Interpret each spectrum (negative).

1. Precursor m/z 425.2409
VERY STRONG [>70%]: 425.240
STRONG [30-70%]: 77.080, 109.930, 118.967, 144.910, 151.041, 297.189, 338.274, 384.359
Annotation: Unassigned. Observed at 65 s. CE 57.

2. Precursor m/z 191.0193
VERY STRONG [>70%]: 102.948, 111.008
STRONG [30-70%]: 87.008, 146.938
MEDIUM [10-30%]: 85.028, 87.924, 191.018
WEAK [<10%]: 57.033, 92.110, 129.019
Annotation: Putatively Citric acid (C6H8O7, [M-H]-): C(C(=O)O)C(O)(CC(=O)O)C(=O)O. (Carboxylic acids and derivatives). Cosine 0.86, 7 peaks. Observed at 65 s. CE 57.
Peak formulas, by exact mass: 57.033 = C3H5O-; 85.028 = C4H5O2-; 87.008 = C3H3O3-; 111.008 = C5H3O3- (loss of CH4O4); 129.019 = C5H5O4- (loss of CH2O3); 191.018 = C6H7O7- (precursor)

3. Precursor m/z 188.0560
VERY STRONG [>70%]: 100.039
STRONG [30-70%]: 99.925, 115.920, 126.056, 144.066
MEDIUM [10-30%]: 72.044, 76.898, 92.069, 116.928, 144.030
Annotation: Ion formula C7H10NO5-; adduct and structure open. Confidence 1.00. Observed at 65 s. CE 57.
Peak formulas, by exact mass: 72.044 = C3H6NO-; 100.039 = C4H6NO2- (loss of C3H4O3); 126.056 = C6H8NO2- (loss of CH2O3); 144.030 = C5H6NO4- (loss of C2H4O); 144.066 = C6H10NO3- (loss of CO2)

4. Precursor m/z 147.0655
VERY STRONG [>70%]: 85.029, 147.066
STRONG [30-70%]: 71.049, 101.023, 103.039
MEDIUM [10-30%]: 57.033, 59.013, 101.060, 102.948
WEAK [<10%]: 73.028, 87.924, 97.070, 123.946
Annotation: Tentative composition C6H11O4-. Confidence 0.88. Observed at 66 s. CE 57.
Peak formulas, by exact mass: 57.033 = C3H5O- (loss of C3H6O3); 59.013 = C2H3O2- (loss of C4H8O2); 71.049 = C4H7O- (loss of C2H4O3); 73.028 = C3H5O2- (loss of C3H6O2); 85.029 = C4H5O2- (loss of C2H6O2); 101.023 = C4H5O3- (loss of C2H6O); 101.060 = C5H9O2- (loss of CH2O2); 103.039 = C4H7O3- (loss of C2H4O); 147.066 = C6H11O4- (precursor)

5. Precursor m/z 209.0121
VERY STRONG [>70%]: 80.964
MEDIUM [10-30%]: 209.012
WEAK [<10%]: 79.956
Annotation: Ion C6H9O6S-, likely [M-H]- of C6H10O6S; structure open. Confidence 1.00. Observed at 66 s. CE 57.
Peak formulas, by exact mass: 80.964 = HO3S-; 209.012 = C6H9O6S- (precursor)

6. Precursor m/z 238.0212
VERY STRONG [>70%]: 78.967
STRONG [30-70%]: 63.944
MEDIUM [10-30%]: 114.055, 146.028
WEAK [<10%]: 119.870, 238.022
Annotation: Ion C7H12NO4S2-, likely [M-H]- of C7H13NO4S2; structure open. Likely class: Carboxylic acids and derivatives. Confidence 0.98. Observed at 67 s. CE 57.
Peak formulas, by exact mass: 78.967 = CH3S2-; 114.055 = C5H8NO2-; 146.028 = C5H8NO2S- (loss of C2H4O2S); 238.022 = C7H12NO4S2- (precursor)
Candidates for C7H13NO4S2 [M-H]-, with the chance of each: 8% CSSCC(NC(=O)C(C)O)C(=O)O (in silico); 7% CSSCC(NC(C)C(=O)O)C(=O)O (in silico); 85% something else

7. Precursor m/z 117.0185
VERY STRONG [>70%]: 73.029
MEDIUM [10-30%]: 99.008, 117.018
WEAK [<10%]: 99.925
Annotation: Ion C4H5O4-, likely [M-H]- of C4H6O4; structure open. Confidence 0.99. Observed at 68 s. CE 57.
Peak formulas, by exact mass: 73.029 = C3H5O2- (loss of CO2); 99.008 = C4H3O3- (loss of H2O); 117.018 = C4H5O4- (precursor)
Candidates for C4H6O4 [M-H]-, with the chance of each: 36% Succinic acid, O=C(O)CCC(=O)O; 64% something else

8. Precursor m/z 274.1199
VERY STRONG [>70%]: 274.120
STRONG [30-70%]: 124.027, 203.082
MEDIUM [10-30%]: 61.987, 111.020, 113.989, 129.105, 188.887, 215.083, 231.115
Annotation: Ion formula C14H16N3O3-; adduct and structure open. Likely class: Carboxylic acids and derivatives. Confidence 0.94. Observed at 69 s. CE 57.
Peak formulas, by exact mass: 111.020 = C4H3N2O2-; 203.082 = C11H11N2O2- (loss of C3H5NO); 215.083 = C12H11N2O2- (loss of C2H5NO); 231.115 = C13H15N2O2- (loss of HNCO); 274.120 = C14H16N3O3- (precursor)

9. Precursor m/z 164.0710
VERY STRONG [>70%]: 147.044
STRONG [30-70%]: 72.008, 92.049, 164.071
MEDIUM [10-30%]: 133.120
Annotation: Phenylalanine, NC(Cc1ccccc1)C(=O)O; C9H11NO2, [M-H]-. No standard was run. Likely class: Carboxylic acids and derivatives. Confidence 0.94. Observed at 69 s. CE 57.
Peak formulas, by exact mass: 72.008 = C2H2NO2- (loss of C7H8); 92.049 = C6H6N- (loss of C3H4O2); 147.044 = C9H7O2- (loss of NH3); 164.071 = C9H10NO2- (precursor)
Candidates for C9H11NO2 [M-H]-, with the chance of each: 94% Phenylalanine, NC(Cc1ccccc1)C(=O)O; 6% something else

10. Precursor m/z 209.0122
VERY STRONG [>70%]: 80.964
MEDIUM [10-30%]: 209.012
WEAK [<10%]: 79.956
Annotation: Ion C6H9O6S-, likely [M-H]- of C6H10O6S; structure open. Confidence 1.00. Observed at 70 s. CE 57.
Peak formulas, by exact mass: 80.964 = HO3S-; 209.012 = C6H9O6S- (precursor)

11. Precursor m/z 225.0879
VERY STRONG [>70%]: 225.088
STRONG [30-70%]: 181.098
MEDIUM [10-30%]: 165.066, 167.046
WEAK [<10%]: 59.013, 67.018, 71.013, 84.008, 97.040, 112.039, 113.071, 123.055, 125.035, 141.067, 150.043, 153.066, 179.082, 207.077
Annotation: Ion formula C10H13N2O4-; adduct and structure open. Likely class: Carboxylic acids and derivatives. Confidence 1.00. Observed at 71 s. CE 57.
Peak formulas, by exact mass: 59.013 = C2H3O2-; 67.018 = C4H3O-; 71.013 = C3H3O2-; 84.008 = C3H2NO2-; 97.040 = C4H5N2O-; 112.039 = C5H6NO2-; 113.071 = C5H9N2O-; 123.055 = C6H7N2O-; 125.035 = C5H5N2O2-; 141.067 = C6H9N2O2- (loss of C4H4O2); 153.066 = C7H9N2O2- (loss of C3H4O2); 165.066 = C8H9N2O2- (loss of C2H4O2); 167.046 = C7H7N2O3- (loss of C3H6O); 179.082 = C9H11N2O2- (loss of CH2O2); 181.098 = C9H13N2O2- (loss of CO2); 207.077 = C10H11N2O3- (loss of H2O); 225.088 = C10H13N2O4- (precursor)

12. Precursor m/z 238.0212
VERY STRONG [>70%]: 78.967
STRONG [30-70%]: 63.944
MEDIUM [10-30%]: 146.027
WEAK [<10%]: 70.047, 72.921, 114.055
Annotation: Ion C7H12NO4S2-, likely [M-H]- of C7H13NO4S2; structure open. Likely class: Carboxylic acids and derivatives. Confidence 0.98. Observed at 71 s. CE 57.
Peak formulas, by exact mass: 78.967 = CH3S2-; 114.055 = C5H8NO2-; 146.027 = C5H8NO2S- (loss of C2H4O2S)
Candidates for C7H13NO4S2 [M-H]-, with the chance of each: 8% CSSCC(NC(=O)C(C)O)C(=O)O (in silico); 7% CSSCC(NC(C)C(=O)O)C(=O)O (in silico); 85% something else

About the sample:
MS platform: Thermo Q Exactive HF hybrid Orbitrap
Study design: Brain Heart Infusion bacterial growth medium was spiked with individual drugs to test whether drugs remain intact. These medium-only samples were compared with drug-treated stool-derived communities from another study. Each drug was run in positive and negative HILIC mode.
Run type: pooled QC
Sample: material: Media; sample source: bacterial growth media; factor: Pool; chromatography: HILIC; ACQUITY UPLC BEH Amide (150 x 2.1mm,1.7um)
Data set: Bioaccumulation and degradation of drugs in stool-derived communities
